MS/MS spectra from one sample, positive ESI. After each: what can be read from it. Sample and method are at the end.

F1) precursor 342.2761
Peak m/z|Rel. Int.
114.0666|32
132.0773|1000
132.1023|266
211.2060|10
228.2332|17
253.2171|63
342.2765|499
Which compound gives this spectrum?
Ion C18H36N3O3+, likely [M+H]+ of C18H35N3O3; structure open. Retention 6.1 min.
Candidates for C18H35N3O3 [M+H]+, with the chance of each: 0.22 2-[methyl-(N-tetradecanoylcarbamimidoyl)amino]acetic acid, CCCCCCCCCCCCCC(=O)N=C(N)N(C)CC(=O)O; 0.78 not listed
Peaks: 342.2765 = precursor; 253.2171 = C16H29O2+ (C2H7N3O lost); 132.1023 = C6H14NO2+; 132.0773 = C4H10N3O2+

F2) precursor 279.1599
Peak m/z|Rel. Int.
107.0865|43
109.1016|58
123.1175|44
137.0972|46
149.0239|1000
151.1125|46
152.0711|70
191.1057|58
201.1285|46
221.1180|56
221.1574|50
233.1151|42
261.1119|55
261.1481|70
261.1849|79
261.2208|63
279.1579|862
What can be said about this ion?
Ion C16H23O4+, likely [M+H]+ of C16H22O4; structure open. Retention 3.6 min.
Candidates for C16H22O4 [M+H]+, with the chance of each: 0.13 Dibutyl phthalate, CCCCOC(=O)c1ccccc1C(=O)OCCCC; 0.05 Octyl hydrogen phthalate, CCCCCCCCOC(=O)c1ccccc1C(=O)O; 0.04 Diisobutyl phthalate, CC(C)COC(=O)c1ccccc1C(=O)OCC(C)C; 0.78 not listed
Peaks: 279.1579 = precursor; 221.1180 = C13H17O3+ (C3H6O lost); 201.1285 = C14H17O+ (C2H6O3 lost); 151.1125 = C10H15O+; 149.0239 = C8H5O3+; 137.0972 = C9H13O+; 123.1175 = C9H15+; 109.1016 = C8H13+; 107.0865 = C8H11+

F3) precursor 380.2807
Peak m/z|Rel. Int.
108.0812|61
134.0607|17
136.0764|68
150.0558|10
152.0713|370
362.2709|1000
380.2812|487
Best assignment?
The ion is C22H38NO4+. Retention 8.7 min.
Candidates for C22H37NO4 [M+H]+, with the chance of each: 0.17 CCCCCCCCCCCCCC(=O)NCC(O)c1ccc(O)c(O)c1; 0.83 not listed
Peaks: 380.2812 = precursor; 362.2709 = C22H36NO3+ (H2O lost); 152.0713 = C8H10NO2+; 136.0764 = C8H10NO+; 108.0812 = C7H10N+

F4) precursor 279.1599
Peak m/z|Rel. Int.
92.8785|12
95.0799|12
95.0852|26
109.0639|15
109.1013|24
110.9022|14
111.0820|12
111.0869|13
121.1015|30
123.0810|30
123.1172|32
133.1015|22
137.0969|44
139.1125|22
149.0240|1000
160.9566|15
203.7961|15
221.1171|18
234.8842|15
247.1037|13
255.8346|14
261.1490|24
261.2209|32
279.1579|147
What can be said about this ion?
C16H22O4, [M+H]+: Dibutyl phthalate or an isomer (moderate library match). CCCCOC(=O)c1ccccc1C(=O)OCCCC. Retention 5.7 min.
Peaks: 279.1579 = precursor; 149.0240 = C8H5O3+; 139.1125 = C9H15O+; 137.0969 = C9H13O+; 133.1015 = C10H13+; 123.1172 = C9H15+; 123.0810 = C8H11O+; 121.1015 = C9H13+; 109.1013 = C8H13+; 95.0852 = C7H11+

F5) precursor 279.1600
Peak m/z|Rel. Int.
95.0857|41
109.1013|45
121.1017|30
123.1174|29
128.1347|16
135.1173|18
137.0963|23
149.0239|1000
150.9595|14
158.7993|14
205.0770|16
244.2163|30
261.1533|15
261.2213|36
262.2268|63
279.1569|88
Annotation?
C16H22O4, [M+H]+: Dibutyl phthalate or an isomer (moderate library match). CCCCOC(=O)c1ccccc1C(=O)OCCCC. Retention 7.6 min.
Peaks: 279.1569 = precursor; 149.0239 = C8H5O3+; 137.0963 = C9H13O+; 135.1173 = C10H15+; 123.1174 = C9H15+; 121.1017 = C9H13+; 109.1013 = C8H13+; 95.0857 = C7H11+

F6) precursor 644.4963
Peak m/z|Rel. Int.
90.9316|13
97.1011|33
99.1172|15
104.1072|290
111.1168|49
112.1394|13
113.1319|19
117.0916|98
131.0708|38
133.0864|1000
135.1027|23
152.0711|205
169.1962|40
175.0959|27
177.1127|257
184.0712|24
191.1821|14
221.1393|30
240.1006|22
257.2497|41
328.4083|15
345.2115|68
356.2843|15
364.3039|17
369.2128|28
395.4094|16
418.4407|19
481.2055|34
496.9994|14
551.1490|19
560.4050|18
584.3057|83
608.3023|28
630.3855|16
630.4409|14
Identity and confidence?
The ion is C32H70NO11+. Retention 7.0 min.
Peaks: 177.1127 = C8H17O4+; 152.0711 = C8H10NO2+; 133.0864 = C6H13O3+; 117.0916 = C6H13O2+; 111.1168 = C8H15+

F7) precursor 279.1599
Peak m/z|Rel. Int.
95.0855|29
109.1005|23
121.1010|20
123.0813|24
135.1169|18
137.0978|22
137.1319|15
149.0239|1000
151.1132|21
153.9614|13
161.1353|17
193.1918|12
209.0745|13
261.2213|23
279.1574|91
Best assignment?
Level 2: Dibutyl phthalate | C16H22O4 | [M+H]+ | CCCCOC(=O)c1ccccc1C(=O)OCCCC A positional isomer or stereoisomer could give the same spectrum. Retention 6.4 min.
Peaks: 279.1574 = precursor; 149.0239 = C8H5O3+; 135.1169 = C10H15+; 123.0813 = C8H11O+; 121.1010 = C9H13+; 95.0855 = C7H11+

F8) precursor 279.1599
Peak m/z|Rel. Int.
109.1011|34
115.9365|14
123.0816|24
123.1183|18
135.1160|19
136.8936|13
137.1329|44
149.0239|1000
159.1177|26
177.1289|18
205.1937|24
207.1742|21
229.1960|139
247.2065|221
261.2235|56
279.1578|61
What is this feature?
Ion C16H23O4+, likely [M+H]+ of C16H22O4; structure open. Retention 6.8 min.
Candidates for C16H22O4 [M+H]+, with the chance of each: 0.13 Dibutyl phthalate, CCCCOC(=O)c1ccccc1C(=O)OCCCC; 0.06 Diisobutyl phthalate, CC(C)COC(=O)c1ccccc1C(=O)OCC(C)C; 0.05 Octyl hydrogen phthalate, CCCCCCCCOC(=O)c1ccccc1C(=O)O; 0.76 not listed
Peaks: 279.1578 = precursor; 149.0239 = C8H5O3+; 137.1329 = C10H17+

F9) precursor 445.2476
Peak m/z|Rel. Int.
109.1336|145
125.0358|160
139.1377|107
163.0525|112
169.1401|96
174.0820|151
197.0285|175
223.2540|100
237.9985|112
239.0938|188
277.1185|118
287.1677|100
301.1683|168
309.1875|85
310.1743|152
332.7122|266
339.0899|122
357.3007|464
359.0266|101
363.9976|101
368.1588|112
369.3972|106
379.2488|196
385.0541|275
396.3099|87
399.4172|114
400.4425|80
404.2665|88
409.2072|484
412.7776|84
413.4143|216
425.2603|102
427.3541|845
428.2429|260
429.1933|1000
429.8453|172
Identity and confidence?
Not annotated. Retention 4.4 min.

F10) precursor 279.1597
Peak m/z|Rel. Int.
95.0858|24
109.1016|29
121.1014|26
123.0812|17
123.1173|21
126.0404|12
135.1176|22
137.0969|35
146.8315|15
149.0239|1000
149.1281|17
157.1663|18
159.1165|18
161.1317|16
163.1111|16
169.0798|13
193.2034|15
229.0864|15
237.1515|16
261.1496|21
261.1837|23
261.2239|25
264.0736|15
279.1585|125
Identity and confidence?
C16H22O4, [M+H]+: Dibutyl phthalate or an isomer (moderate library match). O(CCCC)C(=O)c1ccccc1C(=O)OCCCC. Retention 6.1 min.
Peaks: 279.1585 = precursor; 149.0239 = C8H5O3+; 137.0969 = C9H13O+; 135.1176 = C10H15+; 123.1173 = C9H15+; 123.0812 = C8H11O+; 121.1014 = C9H13+; 109.1016 = C8H13+; 95.0858 = C7H11+

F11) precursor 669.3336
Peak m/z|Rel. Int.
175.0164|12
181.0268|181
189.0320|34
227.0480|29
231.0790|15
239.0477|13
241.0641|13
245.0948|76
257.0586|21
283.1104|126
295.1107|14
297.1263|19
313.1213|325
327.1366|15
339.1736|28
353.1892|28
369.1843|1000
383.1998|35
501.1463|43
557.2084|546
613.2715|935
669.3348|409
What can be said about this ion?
Not annotated. Retention 8.7 min.

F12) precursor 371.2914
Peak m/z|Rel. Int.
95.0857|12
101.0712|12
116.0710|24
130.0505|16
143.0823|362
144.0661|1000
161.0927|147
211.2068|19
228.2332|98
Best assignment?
Ion C20H39N2O4+, likely [M+H]+ of C20H38N2O4; structure open. Retention 6.8 min.
Candidates for C20H38N2O4 [M+H]+, with the chance of each: 0.23 CCCCCCCCCCCCCC(=O)NC(CCC(N)=O)C(=O)OC (in silico); 0.77 not listed
Peaks: 228.2332 = C14H30NO+; 161.0927 = C6H13N2O3+; 144.0661 = C6H10NO3+; 143.0823 = C6H11N2O2+

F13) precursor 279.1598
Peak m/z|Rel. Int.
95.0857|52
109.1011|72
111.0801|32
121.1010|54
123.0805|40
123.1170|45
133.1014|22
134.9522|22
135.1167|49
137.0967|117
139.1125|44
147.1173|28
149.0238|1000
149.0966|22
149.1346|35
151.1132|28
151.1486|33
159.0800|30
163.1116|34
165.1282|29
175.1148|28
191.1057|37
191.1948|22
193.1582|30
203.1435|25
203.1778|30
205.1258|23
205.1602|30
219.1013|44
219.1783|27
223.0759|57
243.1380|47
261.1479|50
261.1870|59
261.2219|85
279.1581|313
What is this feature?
Ion C16H23O4+, likely [M+H]+ of C16H22O4; structure open. Retention 4.8 min.
Candidates for C16H22O4 [M+H]+, with the chance of each: 0.30 Dibutyl phthalate, CCCCOC(=O)c1ccccc1C(=O)OCCCC; 0.07 Diisobutyl phthalate, CC(C)COC(=O)c1ccccc1C(=O)OCC(C)C; 0.06 MEHP, CCCCC(CC)COC(=O)c1ccccc1C(=O)O; 0.05 Octyl hydrogen phthalate, CCCCCCCCOC(=O)c1ccccc1C(=O)O; 0.52 not listed
Peaks: 279.1581 = precursor; 243.1380 = C16H19O2+ (2 H2O lost); 149.0238 = C8H5O3+; 139.1125 = C9H15O+; 137.0967 = C9H13O+; 135.1167 = C10H15+; 123.1170 = C9H15+; 123.0805 = C8H11O+; 121.1010 = C9H13+; 109.1011 = C8H13+; 95.0857 = C7H11+

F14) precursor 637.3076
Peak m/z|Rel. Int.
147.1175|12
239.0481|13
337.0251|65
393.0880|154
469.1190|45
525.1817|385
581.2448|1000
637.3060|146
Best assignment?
Formula C29H48O15 ([M+H]+), rings plus double bonds: 6. No structure assigned. Retention 8.6 min.
Peaks: 637.3060 = precursor; 581.2448 = C25H41O15+ (C4H8 lost); 525.1817 = C21H33O15+; 469.1190 = C17H25O15+; 393.0880 = C11H21O15+; 337.0251 = C7H13O15+

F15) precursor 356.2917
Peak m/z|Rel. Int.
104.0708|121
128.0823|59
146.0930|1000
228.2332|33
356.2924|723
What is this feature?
Ion C19H38N3O3+, likely [M+H]+ of C19H37N3O3; structure open. Retention 8.1 min.
Candidates for C19H37N3O3 [M+H]+, with the chance of each: 0.15 CCCCCCCCCCCCCC(=O)NC(=N)N(C)CC(=O)OC (in silico); 0.85 not listed
Peaks: 356.2924 = precursor; 146.0930 = C5H12N3O2+; 128.0823 = C5H10N3O+; 104.0708 = C4H10NO2+

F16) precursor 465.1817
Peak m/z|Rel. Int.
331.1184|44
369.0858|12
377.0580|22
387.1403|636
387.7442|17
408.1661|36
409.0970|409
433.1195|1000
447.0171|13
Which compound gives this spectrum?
Unassigned. Retention 3.8 min.

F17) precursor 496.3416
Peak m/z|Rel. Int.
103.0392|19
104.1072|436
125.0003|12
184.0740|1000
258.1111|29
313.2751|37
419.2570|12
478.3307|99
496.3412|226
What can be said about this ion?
[M+H]+ of LPC 16:0, C24H50NO7P (rule-based lipid annotation). Branching and the place of the chain on the backbone are not determined. Retention 7.6 min.
Peaks: 496.3412 = precursor; 478.3307 = C24H49NO6P+ (H2O lost); 184.0740 = C5H15NO4P+; 104.1072 = C5H14NO+

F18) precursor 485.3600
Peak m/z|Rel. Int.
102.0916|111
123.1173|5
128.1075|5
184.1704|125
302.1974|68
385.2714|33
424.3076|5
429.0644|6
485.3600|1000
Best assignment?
Ion C26H49N2O6+, likely [M+H]+ of C26H48N2O6; structure open. Retention 3.4 min.
Candidates for C26H48N2O6 [M+H]+, with the chance of each: 0.49 CC1(C)CC(OC(=O)CCC(=O)OC2CC(C)(C)N(CCO)C(C)(C)C2)CC(C)(C)N1CCO; 0.05 CCON1C(C)(C)CC(OC(=O)CCC(=O)OC2CC(C)(C)N(OCC)C(C)(C)C2)CC1(C)C; 0.46 not listed
Peaks: 485.3600 = precursor; 424.3076 = C24H42NO5+ (C2H7NO lost); 385.2714 = C20H37N2O5+; 302.1974 = C15H28NO5+; 184.1704 = C11H22NO+; 128.1075 = C7H14NO+; 123.1173 = C9H15+; 102.0916 = C5H12NO+

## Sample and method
Mass spectrometer: LTQ Velos ETD
This injection: run type: pooled QC; method: lipidomics LC-MS/MS positive mode
Dataset: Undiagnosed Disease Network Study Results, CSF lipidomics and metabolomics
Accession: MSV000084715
